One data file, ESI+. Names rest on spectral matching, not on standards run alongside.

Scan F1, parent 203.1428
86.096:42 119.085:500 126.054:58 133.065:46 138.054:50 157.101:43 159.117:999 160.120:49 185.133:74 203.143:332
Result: The ion is C14H19O+. RT = 178 s.
Annotated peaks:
  203.143: C14H19O+ (precursor)
  185.133: C14H17+ (loss of H2O)
  159.117: C12H15+ (loss of C2H4O)
  157.101: C12H13+ (loss of C2H6O)
  133.065: C9H9O+ (loss of C5H10)
  119.085: C9H11+ (loss of C5H8O)

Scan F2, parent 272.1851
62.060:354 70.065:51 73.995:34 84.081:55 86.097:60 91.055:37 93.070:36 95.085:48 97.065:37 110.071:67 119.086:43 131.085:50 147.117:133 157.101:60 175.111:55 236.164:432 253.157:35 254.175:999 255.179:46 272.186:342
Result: Ion C14H26NO4+, likely [M+H]+ of C14H25NO4; structure open. RT = 179 s.
Annotated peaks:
  272.186: C14H26NO4+ (precursor)
  254.175: C14H24NO3+ (loss of H2O)
  236.164: C14H22NO2+ (loss of 2 H2O)
  175.111: C12H15O+ (loss of C2H11NO3)
  157.101: C12H13+
  147.117: C11H15+
  131.085: C10H11+
  119.086: C9H11+
  95.085: C7H11+
  86.097: C5H12N+
  84.081: C5H10N+
  70.065: C4H8N+
  62.060: C2H8NO+

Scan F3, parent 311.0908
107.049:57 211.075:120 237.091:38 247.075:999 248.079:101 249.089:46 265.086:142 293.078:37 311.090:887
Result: Ion C18H15O5+, likely [M+H]+ of C18H14O5; structure open. RT = 193 s.
Annotated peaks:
  311.090: C18H15O5+ (precursor)
  265.086: C17H13O3+ (loss of CH2O2)
  249.089: C17H13O2+ (loss of CH2O3)
  247.075: C17H11O2+ (loss of CH2O2 + H2O)
  211.075: C14H11O2+
  107.049: C7H7O+

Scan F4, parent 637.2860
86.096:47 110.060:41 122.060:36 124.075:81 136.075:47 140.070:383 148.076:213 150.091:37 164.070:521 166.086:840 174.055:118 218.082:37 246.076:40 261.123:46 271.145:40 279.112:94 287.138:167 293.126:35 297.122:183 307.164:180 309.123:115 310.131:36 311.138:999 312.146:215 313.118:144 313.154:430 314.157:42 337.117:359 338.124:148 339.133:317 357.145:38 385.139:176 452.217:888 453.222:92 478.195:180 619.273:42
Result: Ion C33H41N4O9+, likely [M+H]+ of C33H40N4O9; structure open. Class: Tetrapyrroles and derivatives. RT = 189 s.
Annotated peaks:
  619.273: C33H39N4O8+ (loss of H2O)
  478.195: C26H28N3O6+
  452.217: C25H30N3O5+
  385.139: C20H21N2O6+
  339.133: C19H19N2O4+
  338.124: C16H20NO7+
  337.117: C19H17N2O4+
  313.154: C18H21N2O3+
  313.118: C17H17N2O4+
  312.146: C18H20N2O3+•
  311.138: C18H19N2O3+
  309.123: C18H17N2O3+
  307.164: C16H23N2O4+
  297.122: C17H17N2O3+
  287.138: C16H19N2O3+
  279.112: C17H15N2O2+
  261.123: C14H17N2O3+
  174.055: C10H8NO2+
  166.086: C9H12NO2+
  164.070: C9H10NO2+
  148.076: C9H10NO+
  140.070: C7H10NO2+
  136.075: C8H10NO+
  124.075: C7H10NO+
  110.060: C6H8NO+
  86.096: C5H12N+
Candidates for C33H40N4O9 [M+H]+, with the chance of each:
  CC1=C(CCC(=O)O)C(=Cc2[nH]c(CC3NC(=O)C(C(O)CO)=C3C)c(C)c2CCC(=O)O)N=C1C=C1NC(=O)C(C)=C1CCO (in silico) 0.06
  Cc1c(C=O)[nH]c(Cc2[nH]c3c(c2C)C(=O)C(C(=O)O)C3c2[nH]c(CC3NC(=O)C(CO)C3C)c(C)c2CCC(=O)O)c1CCO (in silico) 0.05
  none of these 0.89

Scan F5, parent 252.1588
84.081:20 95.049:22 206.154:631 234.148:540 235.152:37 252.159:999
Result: The ion is C14H22NO3+. RT = 183 s.
Annotated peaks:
  252.159: C14H22NO3+ (precursor)
  234.148: C14H20NO2+ (loss of H2O)
  206.154: C13H20NO+ (loss of CH2O2)

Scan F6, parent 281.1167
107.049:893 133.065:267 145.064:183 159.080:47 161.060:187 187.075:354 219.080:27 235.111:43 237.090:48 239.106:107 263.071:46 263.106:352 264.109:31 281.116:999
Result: The ion is C18H17O3+. RT = 195 s.
Annotated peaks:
  281.116: C18H17O3+ (precursor)
  263.106: C18H15O2+ (loss of H2O)
  239.106: C16H15O2+ (loss of C2H2O)
  237.090: C16H13O2+ (loss of C2H4O)
  235.111: C17H15O+ (loss of CH2O2)
  187.075: C12H11O2+ (loss of C6H6O)
  161.060: C10H9O2+
  159.080: C11H11O+
  145.064: C10H9O+
  133.065: C9H9O+
  107.049: C7H7O+

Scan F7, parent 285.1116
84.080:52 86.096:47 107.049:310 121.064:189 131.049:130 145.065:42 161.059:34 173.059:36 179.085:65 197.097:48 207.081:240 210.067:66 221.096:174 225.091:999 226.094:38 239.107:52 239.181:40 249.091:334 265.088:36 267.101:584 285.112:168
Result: Ion C17H17O4+, likely [M+H]+ of C17H16O4; structure open. RT = 197 s.
Annotated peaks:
  285.112: C17H17O4+ (precursor)
  267.101: C17H15O3+ (loss of H2O)
  249.091: C17H13O2+ (loss of 2 H2O)
  225.091: C15H13O2+ (loss of C2H4O2)
  221.096: C16H13O+ (loss of CH2O2 + H2O)
  207.081: C15H11O+ (loss of C2H6O3)
  179.085: C14H11+
  145.065: C10H9O+
  131.049: C9H7O+
  121.064: C8H9O+
  107.049: C7H7O+

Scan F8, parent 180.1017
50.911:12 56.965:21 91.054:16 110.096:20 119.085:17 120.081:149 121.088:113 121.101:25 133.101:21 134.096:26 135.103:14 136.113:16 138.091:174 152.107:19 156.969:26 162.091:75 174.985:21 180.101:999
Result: The ion is C10H14NO2+. RT = 189 s.
Annotated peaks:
  180.101: C10H14NO2+ (precursor)
  162.091: C10H12NO+ (loss of H2O)
  152.107: C9H14NO+ (loss of CO)
  138.091: C8H12NO+ (loss of C2H2O)
  134.096: C9H12N+ (loss of CH2O2)
  121.101: C9H13+ (loss of CHNO2)
  121.088: C8H11N+•
  120.081: C8H10N+ (loss of C2H4O2)
  119.085: C9H11+ (loss of CH3NO2)
  110.096: C7H12N+ (loss of C3H2O2)
  91.054: C7H7+ (loss of C3H7NO2)

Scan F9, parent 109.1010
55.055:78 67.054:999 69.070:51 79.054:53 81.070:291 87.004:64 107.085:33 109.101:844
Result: The ion is C8H13+. RT = 178 s.
Annotated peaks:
  109.101: C8H13+ (precursor)
  81.070: C6H9+ (loss of C2H4)
  79.054: C6H7+ (loss of C2H6)
  69.070: C5H9+ (loss of C3H4)
  67.054: C5H7+ (loss of C3H6)
  55.055: C4H7+ (loss of C4H6)

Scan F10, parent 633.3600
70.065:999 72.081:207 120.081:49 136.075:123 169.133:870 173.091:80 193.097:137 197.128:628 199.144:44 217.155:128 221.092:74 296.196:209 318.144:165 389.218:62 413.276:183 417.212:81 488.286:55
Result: Ion C31H49N6O8+, likely [M+H]+ of C31H48N6O8; structure open. Class: Polypeptides. RT = 185 s.
Annotated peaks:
  488.286: C25H38N5O5+
  417.212: C21H29N4O5+
  413.276: C20H37N4O5+
  389.218: C20H29N4O4+
  318.144: C16H20N3O4+
  296.196: C15H26N3O3+
  221.092: C11H13N2O3+
  217.155: C10H21N2O3+
  199.144: C10H19N2O2+
  197.128: C10H17N2O2+
  193.097: C10H13N2O2+
  173.091: C7H13N2O3+
  169.133: C9H17N2O+
  136.075: C8H10NO+
  120.081: C8H10N+
  72.081: C4H10N+
  70.065: C4H8N+
Candidates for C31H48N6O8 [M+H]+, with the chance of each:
  CC(C)C(NC(=O)C(NC(=O)C(NC(=O)C1CCCN1C(=O)C(Cc1ccc(O)cc1)NC(=O)CN)C(C)C)C(C)C)C(=O)O (in silico) 0.22
  none of these 0.78

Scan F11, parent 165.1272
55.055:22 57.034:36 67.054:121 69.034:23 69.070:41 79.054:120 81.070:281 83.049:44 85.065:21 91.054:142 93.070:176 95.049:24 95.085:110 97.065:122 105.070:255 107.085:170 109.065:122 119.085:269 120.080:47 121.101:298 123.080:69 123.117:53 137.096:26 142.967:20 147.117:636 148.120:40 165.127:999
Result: The ion is C11H17O+. Class: Organooxygen compounds. Possibly formed in the source. RT = 201 s.
Annotated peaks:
  165.127: C11H17O+ (precursor)
  147.117: C11H15+ (loss of H2O)
  137.096: C9H13O+ (loss of C2H4)
  123.117: C9H15+ (loss of C2H2O)
  123.080: C8H11O+ (loss of C3H6)
  121.101: C9H13+ (loss of C2H4O)
  119.085: C9H11+ (loss of C2H6O)
  109.065: C7H9O+ (loss of C4H8)
  107.085: C8H11+ (loss of C3H6O)
  105.070: C8H9+ (loss of C3H8O)
  97.065: C6H9O+ (loss of C5H8)
  95.085: C7H11+ (loss of C4H6O)
  93.070: C7H9+ (loss of C4H8O)
  91.054: C7H7+ (loss of C4H10O)
  83.049: C5H7O+ (loss of C6H10)
  81.070: C6H9+ (loss of C5H8O)
  79.054: C6H7+ (loss of C5H10O)
  69.070: C5H9+ (loss of C6H8O)
  67.054: C5H7+ (loss of C6H10O)
  57.034: C3H5O+

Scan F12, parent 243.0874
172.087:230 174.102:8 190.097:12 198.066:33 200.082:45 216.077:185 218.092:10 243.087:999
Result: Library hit: lumichrome; C12H10N4O2; [M+H]+; Cc1cc2nc3[nH]c(=O)[nH]c(=O)c3nc2cc1C. Belongs to Organoheterocyclic compounds > Pteridines and derivatives. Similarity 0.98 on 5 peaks. RT = 194 s.
Annotated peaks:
  243.087: C12H11N4O2+ (precursor)
  216.077: C11H10N3O2+ (loss of HCN)
  200.082: C11H10N3O+ (loss of HNCO)
  198.066: C11H8N3O+ (loss of CH3NO)
  172.087: C10H10N3+ (loss of C2HNO2)

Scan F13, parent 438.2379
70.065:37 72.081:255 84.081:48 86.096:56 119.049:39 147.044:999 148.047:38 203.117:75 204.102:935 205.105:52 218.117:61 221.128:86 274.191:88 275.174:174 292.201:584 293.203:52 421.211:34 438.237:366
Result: [M+H]+ of C25H31N3O4. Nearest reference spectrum Dicoumaroyl Spermidine, O=C(C=Cc1ccc(O)cc1)NCCCCNCCCNC(=O)C=Cc1ccc(O)cc1; the fit is partial, so an isomer is as likely. Belongs to Benzene and substituted derivatives. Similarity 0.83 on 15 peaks. RT = 180 s.
Annotated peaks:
  438.237: C25H32N3O4+ (precursor)
  421.211: C25H29N2O4+ (loss of NH3)
  292.201: C16H26N3O2+
  275.174: C16H23N2O2+
  274.191: C16H24N3O+
  221.128: C12H17N2O2+
  204.102: C12H14NO2+
  203.117: C12H15N2O+
  147.044: C9H7O2+
  119.049: C8H7O+
  72.081: C4H10N+

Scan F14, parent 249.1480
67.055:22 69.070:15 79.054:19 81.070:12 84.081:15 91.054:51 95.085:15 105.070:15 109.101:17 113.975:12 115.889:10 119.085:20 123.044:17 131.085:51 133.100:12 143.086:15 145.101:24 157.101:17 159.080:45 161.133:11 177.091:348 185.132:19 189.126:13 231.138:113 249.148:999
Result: The ion is C15H21O3+. RT = 188 s.
Annotated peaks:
  249.148: C15H21O3+ (precursor)
  231.138: C15H19O2+ (loss of H2O)
  185.132: C14H17+ (loss of CH2O2 + H2O)
  177.091: C11H13O2+ (loss of C4H8O)
  159.080: C11H11O+ (loss of C4H10O2)
  157.101: C12H13+ (loss of C3H8O3)
  145.101: C11H13+
  143.086: C11H11+
  131.085: C10H11+
  123.044: C7H7O2+
  119.085: C9H11+
  109.101: C8H13+
  105.070: C8H9+
  95.085: C7H11+
  91.054: C7H7+
  79.054: C6H7+
  69.070: C5H9+
  67.055: C5H7+

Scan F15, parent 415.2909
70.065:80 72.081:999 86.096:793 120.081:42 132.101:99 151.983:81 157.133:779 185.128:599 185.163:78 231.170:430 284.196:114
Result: Ion C20H39N4O5+, likely [M+H]+ of C20H38N4O5; structure open. Class: Polypeptides. RT = 182 s.
Annotated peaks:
  284.196: C14H26N3O3+
  231.170: C11H23N2O3+
  185.128: C9H17N2O2+
  157.133: C8H17N2O+
  132.101: C6H14NO2+
  120.081: C8H10N+
  86.096: C5H12N+
  72.081: C4H10N+
  70.065: C4H8N+
Candidates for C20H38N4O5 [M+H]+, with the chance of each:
  CCC(C)C(NC(=O)C(NC(=O)C(NC(=O)C(C)N)C(C)CC)C(C)C)C(=O)O (in silico) 0.07
  CCC(C)C(NC(=O)C(C)N)C(=O)NC(C(=O)NC(CC(C)C)C(=O)O)C(C)C (in silico) 0.03
  none of these 0.90

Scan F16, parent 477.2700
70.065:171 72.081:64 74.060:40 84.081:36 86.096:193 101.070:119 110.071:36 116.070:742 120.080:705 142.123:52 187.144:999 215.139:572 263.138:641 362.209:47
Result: Ion C24H37N4O6+, likely [M+H]+ of C24H36N4O6; structure open. Class: Polypeptides. RT = 187 s.
Annotated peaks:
  263.138: C14H19N2O3+
  215.139: C10H19N2O3+
  187.144: C9H19N2O2+
  142.123: C8H16NO+
  120.080: C8H10N+
  116.070: C5H10NO2+
  101.070: C4H9N2O+
  86.096: C5H12N+
  74.060: C3H8NO+
  72.081: C4H10N+
  70.065: C4H8N+
Candidates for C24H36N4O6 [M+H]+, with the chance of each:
  CCC(C)C(NC(=O)C(N)C(C)O)C(=O)NC(Cc1ccccc1)C(=O)N1CCCC1C(=O)O (in silico) 0.19
  CC(C)CC(NC(=O)C(N)C(C)O)C(=O)NC(Cc1ccccc1)C(=O)N1CCCC1C(=O)O (in silico) 0.03
  none of these 0.78

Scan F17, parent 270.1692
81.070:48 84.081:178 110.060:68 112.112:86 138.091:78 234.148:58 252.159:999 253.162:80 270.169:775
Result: The ion is C14H24NO4+. RT = 187 s.
Annotated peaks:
  270.169: C14H24NO4+ (precursor)
  252.159: C14H22NO3+ (loss of H2O)
  234.148: C14H20NO2+ (loss of 2 H2O)
  138.091: C8H12NO+
  112.112: C7H14N+
  110.060: C6H8NO+
  84.081: C5H10N+
  81.070: C6H9+
Candidates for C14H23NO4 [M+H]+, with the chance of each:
  O=C(O)CCCCCCCC(=O)C=CC=NCCO 0.14
  CCCCCCCC(O)=C1C(=O)C(CCO)N=C1O (in silico) 0.03
  none of these 0.83

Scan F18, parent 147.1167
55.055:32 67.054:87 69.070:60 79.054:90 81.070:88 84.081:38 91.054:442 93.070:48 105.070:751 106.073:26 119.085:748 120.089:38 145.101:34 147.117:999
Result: The ion is C11H15+. RT = 200 s.
Annotated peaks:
  147.117: C11H15+ (precursor)
  119.085: C9H11+ (loss of C2H4)
  105.070: C8H9+ (loss of C3H6)
  93.070: C7H9+ (loss of C4H6)
  91.054: C7H7+ (loss of C4H8)
  81.070: C6H9+ (loss of C5H6)
  79.054: C6H7+ (loss of C5H8)
  69.070: C5H9+ (loss of C6H6)
  67.054: C5H7+ (loss of C6H8)
  55.055: C4H7+ (loss of C7H8)

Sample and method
Organism or sample type: Mus musculus
Mass spectrometer: Q Exactive
Study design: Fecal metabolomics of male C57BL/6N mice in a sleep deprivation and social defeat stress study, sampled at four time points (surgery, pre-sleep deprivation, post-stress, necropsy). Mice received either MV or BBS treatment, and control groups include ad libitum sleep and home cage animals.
Latitude and longitude as deposited: 42.06 N, 87.67 W
Treatment: MV
Time: necropsy
Extract: methanol-water (1:1)
Method: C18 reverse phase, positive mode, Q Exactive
Sleep: ad libitum
Material: stool
Strain: C57BL/6N
Title: ONR Primary - Stool
Accession: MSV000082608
